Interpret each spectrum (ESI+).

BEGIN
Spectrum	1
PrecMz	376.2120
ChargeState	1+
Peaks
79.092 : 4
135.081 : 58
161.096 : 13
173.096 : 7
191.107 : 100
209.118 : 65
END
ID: [M+NH4]+ of Bisphenol A (2,3-dihydroxypropyl) glycidyl ether (C21H26O5); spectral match. CC(C)(c1ccc(OCC(O)CO)cc1)c1ccc(OCC2CO2)cc1. Eluted at 3.8 min.
Peaks:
- 135.081: C9H11O+
- 161.096: C11H13O+
- 173.096: C12H13O+
- 191.107: C12H15O2+ (*C(C)(C)c1ccc(OCC2CO2)cc1)
- 209.118: C12H17O3+ (*C(C)(C)c1ccc(OCC(O)CO)cc1)

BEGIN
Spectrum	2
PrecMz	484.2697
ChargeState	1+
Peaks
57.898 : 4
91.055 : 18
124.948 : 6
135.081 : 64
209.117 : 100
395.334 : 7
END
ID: Ion C28H38NO6+, likely [M+NH4]+ of C28H34O6; structure open. Likely class: Benzene and substituted derivatives. Eluted at 3.8 min.
Peaks:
- 91.055: C7H7+
- 135.081: C9H11O+
- 209.117: C12H17O3+
Structure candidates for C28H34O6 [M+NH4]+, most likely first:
- CC(C)(c1ccc(OCC(O)CO)cc1)c1ccc(OCC(O)COCc2ccccc2)cc1 (in silico): 0.22
- other: 0.78

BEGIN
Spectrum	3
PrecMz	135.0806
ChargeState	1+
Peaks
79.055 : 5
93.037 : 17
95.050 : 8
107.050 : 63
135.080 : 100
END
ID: Ion formula C9H11O+; adduct and structure open. Possibly formed in the source. Eluted at 3.8 min.
Peaks:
- 79.055: C6H7+ loss of C3H4O
- 95.050: C6H7O+ loss of C3H4
- 107.050: C7H7O+ loss of C2H4
- 135.080: precursor

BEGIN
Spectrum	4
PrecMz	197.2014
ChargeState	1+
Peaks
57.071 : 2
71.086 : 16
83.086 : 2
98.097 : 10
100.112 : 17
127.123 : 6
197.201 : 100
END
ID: Ion formula C12H25N2+; adduct and structure open. Eluted at 3.8 min.
Peaks:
- 57.071: C4H9+
- 71.086: C5H11+
- 83.086: C6H11+
- 98.097: C6H12N+ loss of C6H13N
- 100.112: C6H14N+ loss of C6H11N
- 127.123: C7H15N2+ loss of C5H10
- 197.201: precursor

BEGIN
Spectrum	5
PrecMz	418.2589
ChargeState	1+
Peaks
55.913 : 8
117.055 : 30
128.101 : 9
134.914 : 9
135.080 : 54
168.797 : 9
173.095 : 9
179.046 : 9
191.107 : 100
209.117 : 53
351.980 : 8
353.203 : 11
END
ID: Ion C24H36NO5+, likely [M+NH4]+ of C24H32O5; structure open. Eluted at 3.8 min.
Peaks:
- 117.055: C5H9O3+
- 135.080: C9H11O+
- 191.107: C12H15O2+
- 209.117: C12H17O3+
Structure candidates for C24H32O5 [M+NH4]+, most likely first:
- CCCOCC(O)COc1ccc(C(C)(C)c2ccc(OCC3CO3)cc2)cc1: 0.27
- CC(C)OCC(O)COc1ccc(C(C)(C)c2ccc(OCC3CO3)cc2)cc1 (in silico): 0.16
- other: 0.57

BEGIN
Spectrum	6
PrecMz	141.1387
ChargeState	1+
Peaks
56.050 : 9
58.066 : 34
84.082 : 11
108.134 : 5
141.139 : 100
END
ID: Ion formula C8H17N2+; adduct and structure open. Eluted at 3.9 min.
Peaks:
- 56.050: C3H6N+ loss of C5H11N
- 58.066: C3H8N+ loss of C5H9N
- 84.082: C5H10N+ loss of C3H7N
- 141.139: precursor

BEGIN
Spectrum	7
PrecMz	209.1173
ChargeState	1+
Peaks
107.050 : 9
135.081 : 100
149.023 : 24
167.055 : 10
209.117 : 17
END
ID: Ion formula C12H17O3+; adduct and structure open. Possibly formed in the source. Eluted at 3.9 min.
Peaks:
- 107.050: C7H7O+
- 135.081: C9H11O+ loss of C3H6O2
- 209.117: precursor

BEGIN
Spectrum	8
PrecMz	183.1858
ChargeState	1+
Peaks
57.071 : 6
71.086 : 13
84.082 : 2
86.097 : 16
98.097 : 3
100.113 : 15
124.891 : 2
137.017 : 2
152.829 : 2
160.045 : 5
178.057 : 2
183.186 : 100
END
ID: Ion formula C11H23N2+; adduct and structure open. Eluted at 3.9 min.
Peaks:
- 57.071: C4H9+
- 71.086: C5H11+
- 84.082: C5H10N+ loss of C6H13N
- 86.097: C5H12N+ loss of C6H11N
- 98.097: C6H12N+ loss of C5H11N
- 100.113: C6H14N+ loss of C5H9N
- 183.186: precursor

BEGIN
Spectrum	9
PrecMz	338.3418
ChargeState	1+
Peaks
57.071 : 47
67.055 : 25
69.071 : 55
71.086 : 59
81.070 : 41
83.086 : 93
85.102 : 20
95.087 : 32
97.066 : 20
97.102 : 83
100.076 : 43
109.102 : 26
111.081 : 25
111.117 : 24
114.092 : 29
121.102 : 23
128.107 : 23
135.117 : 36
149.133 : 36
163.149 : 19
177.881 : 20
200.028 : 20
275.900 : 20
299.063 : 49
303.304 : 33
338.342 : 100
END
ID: [M+H]+ of FA 22:1 amide, C22H43NO. Eluted at 3.9 min.
Peaks:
- 57.071: C4H9+
- 67.055: C5H7+
- 69.071: C5H9+
- 71.086: C5H11+
- 81.070: C6H9+
- 83.086: C6H11+
- 85.102: C6H13+
- 95.087: C7H11+
- 97.066: C6H9O+
- 97.102: C7H13+
- 100.076: C5H10NO+
- 109.102: C8H13+
- 111.081: C7H11O+
- 111.117: C8H15+
- 114.092: C6H12NO+
- 121.102: C9H13+
- 128.107: C7H14NO+
- 135.117: C10H15+
- 149.133: C11H17+
- 163.149: C12H19+
- 303.304: C22H39+ loss of H2O + NH3
- 338.342: precursor

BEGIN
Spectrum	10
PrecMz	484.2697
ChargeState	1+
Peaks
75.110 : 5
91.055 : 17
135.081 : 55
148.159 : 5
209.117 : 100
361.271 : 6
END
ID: Ion C28H38NO6+, likely [M+NH4]+ of C28H34O6; structure open. Eluted at 4.0 min.
Peaks:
- 91.055: C7H7+
- 135.081: C9H11O+
- 209.117: C12H17O3+
Structure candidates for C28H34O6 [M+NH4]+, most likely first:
- CC(C)(c1ccc(OCC(O)CO)cc1)c1ccc(OCC(O)COCc2ccccc2)cc1 (in silico): 0.22
- other: 0.78

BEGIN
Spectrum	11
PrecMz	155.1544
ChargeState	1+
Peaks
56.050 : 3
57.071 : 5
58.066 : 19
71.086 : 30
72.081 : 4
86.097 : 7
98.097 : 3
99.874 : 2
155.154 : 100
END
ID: Ion C9H19N2+, likely [M+H]+ of C9H18N2; structure open. Eluted at 4.0 min.
Peaks:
- 56.050: C3H6N+ loss of C6H13N
- 57.071: C4H9+ loss of C5H10N2
- 58.066: C3H8N+ loss of C6H11N
- 71.086: C5H11+ loss of C4H8N2
- 72.081: C4H10N+ loss of C5H9N
- 86.097: C5H12N+ loss of C4H7N
- 98.097: C6H12N+ loss of C3H7N
- 155.154: precursor

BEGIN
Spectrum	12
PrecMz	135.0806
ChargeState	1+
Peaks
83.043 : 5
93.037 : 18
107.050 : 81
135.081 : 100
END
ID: Ion formula C9H11O+; adduct and structure open. Possibly formed in the source. Eluted at 4.0 min.
Peaks:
- 107.050: C7H7O+ loss of C2H4
- 135.081: precursor

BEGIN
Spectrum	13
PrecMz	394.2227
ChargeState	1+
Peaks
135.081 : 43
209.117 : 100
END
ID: Best structure, with high confidence: Bisphenol A bis(2,3-dihydroxypropyl) ether, CC(C)(c1ccc(OCC(O)CO)cc1)c1ccc(OCC(O)CO)cc1 (C21H28O6, [M+NH4]+). Likely class: Benzene and substituted derivatives. Eluted at 4.0 min.
Peaks:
- 135.081: C9H11O+
- 209.117: C12H17O3+ (*C(C)(C)c1ccc(OCC(O)CO)cc1)
Structure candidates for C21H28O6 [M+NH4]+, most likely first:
- Bisphenol A bis(2,3-dihydroxypropyl) ether, CC(C)(c1ccc(OCC(O)CO)cc1)c1ccc(OCC(O)CO)cc1: 0.90
- other: 0.10

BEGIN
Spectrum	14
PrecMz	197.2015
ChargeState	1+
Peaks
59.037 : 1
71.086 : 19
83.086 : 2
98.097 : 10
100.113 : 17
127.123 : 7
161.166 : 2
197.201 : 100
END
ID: Ion formula C12H25N2+; adduct and structure open. Eluted at 4.0 min.
Peaks:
- 71.086: C5H11+
- 83.086: C6H11+
- 98.097: C6H12N+ loss of C6H13N
- 100.113: C6H14N+ loss of C6H11N
- 127.123: C7H15N2+ loss of C5H10
- 197.201: precursor

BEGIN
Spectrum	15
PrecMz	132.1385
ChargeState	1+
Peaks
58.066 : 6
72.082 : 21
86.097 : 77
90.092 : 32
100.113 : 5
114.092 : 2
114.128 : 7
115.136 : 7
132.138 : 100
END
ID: Ion formula C7H18NO+; adduct and structure open. Eluted at 4.0 min.
Peaks:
- 58.066: C3H8N+ loss of C4H10O
- 72.082: C4H10N+ loss of C3H8O
- 86.097: C5H12N+ loss of C2H6O
- 90.092: C4H12NO+ loss of C3H6
- 100.113: C6H14N+ loss of CH4O
- 114.128: C7H16N+ loss of H2O
- 132.138: precursor

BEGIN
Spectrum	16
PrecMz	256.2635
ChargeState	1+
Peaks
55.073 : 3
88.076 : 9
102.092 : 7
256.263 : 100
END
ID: Ion formula C16H34NO+; adduct and structure open. Eluted at 4.0 min.
Peaks:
- 88.076: C4H10NO+
- 102.092: C5H12NO+
- 256.263: precursor
Structure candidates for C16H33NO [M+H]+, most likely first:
- N-tetradecylacetamide, CCCCCCCCCCCCCCNC(C)=O: 0.26
- Palmitamide, CCCCCCCCCCCCCCCC(N)=O: 0.10
- N-(12-methyltridecyl)acetamide, CC(=O)NCCCCCCCCCCCC(C)C: 0.06
- N-methylpentadecanamide, CCCCCCCCCCCCCCC(=O)NC: 0.04
- other: 0.54

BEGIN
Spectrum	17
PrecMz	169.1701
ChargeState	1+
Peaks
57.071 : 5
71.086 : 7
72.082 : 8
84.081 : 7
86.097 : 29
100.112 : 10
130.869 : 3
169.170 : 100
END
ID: Ion formula C10H21N2+; adduct and structure open. Eluted at 4.0 min.
Peaks:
- 57.071: C4H9+
- 71.086: C5H11+ loss of C5H10N2
- 72.082: C4H10N+ loss of C6H11N
- 84.081: C5H10N+ loss of C5H11N
- 86.097: C5H12N+ loss of C5H9N
- 100.112: C6H14N+ loss of C4H7N
- 169.170: precursor

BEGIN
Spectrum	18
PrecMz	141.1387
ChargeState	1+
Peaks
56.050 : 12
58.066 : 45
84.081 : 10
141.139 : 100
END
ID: Ion formula C8H17N2+; adduct and structure open. Eluted at 4.0 min.
Peaks:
- 56.050: C3H6N+ loss of C5H11N
- 58.066: C3H8N+ loss of C5H9N
- 84.081: C5H10N+ loss of C3H7N
- 141.139: precursor

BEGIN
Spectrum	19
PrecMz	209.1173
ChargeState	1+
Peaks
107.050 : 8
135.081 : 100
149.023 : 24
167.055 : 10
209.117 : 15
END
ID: Ion formula C12H17O3+; adduct and structure open. Possibly formed in the source. Eluted at 4.0 min.
Peaks:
- 107.050: C7H7O+
- 135.081: C9H11O+ loss of C3H6O2
- 209.117: precursor

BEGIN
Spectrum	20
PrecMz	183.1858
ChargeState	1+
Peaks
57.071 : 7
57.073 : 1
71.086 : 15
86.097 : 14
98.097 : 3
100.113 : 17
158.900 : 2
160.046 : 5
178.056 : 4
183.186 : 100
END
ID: Ion formula C11H23N2+; adduct and structure open. Eluted at 4.0 min.
Peaks:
- 57.071: C4H9+
- 71.086: C5H11+
- 86.097: C5H12N+ loss of C6H11N
- 98.097: C6H12N+ loss of C5H11N
- 100.113: C6H14N+ loss of C5H9N
- 183.186: precursor

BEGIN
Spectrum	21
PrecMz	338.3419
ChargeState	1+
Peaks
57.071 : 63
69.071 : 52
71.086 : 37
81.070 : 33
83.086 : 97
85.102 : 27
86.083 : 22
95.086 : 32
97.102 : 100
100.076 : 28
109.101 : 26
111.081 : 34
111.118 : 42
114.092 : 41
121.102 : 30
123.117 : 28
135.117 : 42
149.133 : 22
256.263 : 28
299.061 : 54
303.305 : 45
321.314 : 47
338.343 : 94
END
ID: [M+H]+ of FA 22:1 amide, C22H43NO. Eluted at 4.1 min.
Peaks:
- 57.071: C4H9+
- 69.071: C5H9+
- 71.086: C5H11+
- 81.070: C6H9+
- 83.086: C6H11+
- 85.102: C6H13+
- 95.086: C7H11+
- 97.102: C7H13+
- 100.076: C5H10NO+
- 109.101: C8H13+
- 111.081: C7H11O+
- 111.118: C8H15+
- 114.092: C6H12NO+
- 121.102: C9H13+
- 123.117: C9H15+
- 135.117: C10H15+
- 149.133: C11H17+
- 256.263: C16H34NO+ loss of C6H10
- 303.305: C22H39+ loss of H2O + NH3
- 321.314: C22H41O+ loss of NH3
- 338.343: precursor

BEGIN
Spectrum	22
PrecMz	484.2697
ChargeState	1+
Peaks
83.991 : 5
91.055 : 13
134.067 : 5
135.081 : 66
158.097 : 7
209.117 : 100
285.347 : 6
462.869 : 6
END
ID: Ion C28H38NO6+, likely [M+NH4]+ of C28H34O6; structure open. Likely class: Benzene and substituted derivatives. Eluted at 4.1 min.
Peaks:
- 91.055: C7H7+
- 135.081: C9H11O+
- 158.097: C11H12N+
- 209.117: C12H17O3+
Structure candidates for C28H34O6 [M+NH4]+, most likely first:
- CC(C)(c1ccc(OCC(O)CO)cc1)c1ccc(OCC(O)COCc2ccccc2)cc1 (in silico): 0.22
- other: 0.78

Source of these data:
Species: Homo sapiens
Mass spectrometer: Thermo Scientific Q Exactive Orbitrap
Study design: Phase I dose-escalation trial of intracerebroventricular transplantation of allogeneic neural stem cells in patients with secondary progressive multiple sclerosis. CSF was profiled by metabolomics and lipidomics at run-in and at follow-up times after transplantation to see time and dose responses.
Time: run-in start (before transplantation)
Treatment: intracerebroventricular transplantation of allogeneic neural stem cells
Method: lipidomics positive mode
Clinical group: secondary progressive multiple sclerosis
Material: cerebrospinal fluid
Title: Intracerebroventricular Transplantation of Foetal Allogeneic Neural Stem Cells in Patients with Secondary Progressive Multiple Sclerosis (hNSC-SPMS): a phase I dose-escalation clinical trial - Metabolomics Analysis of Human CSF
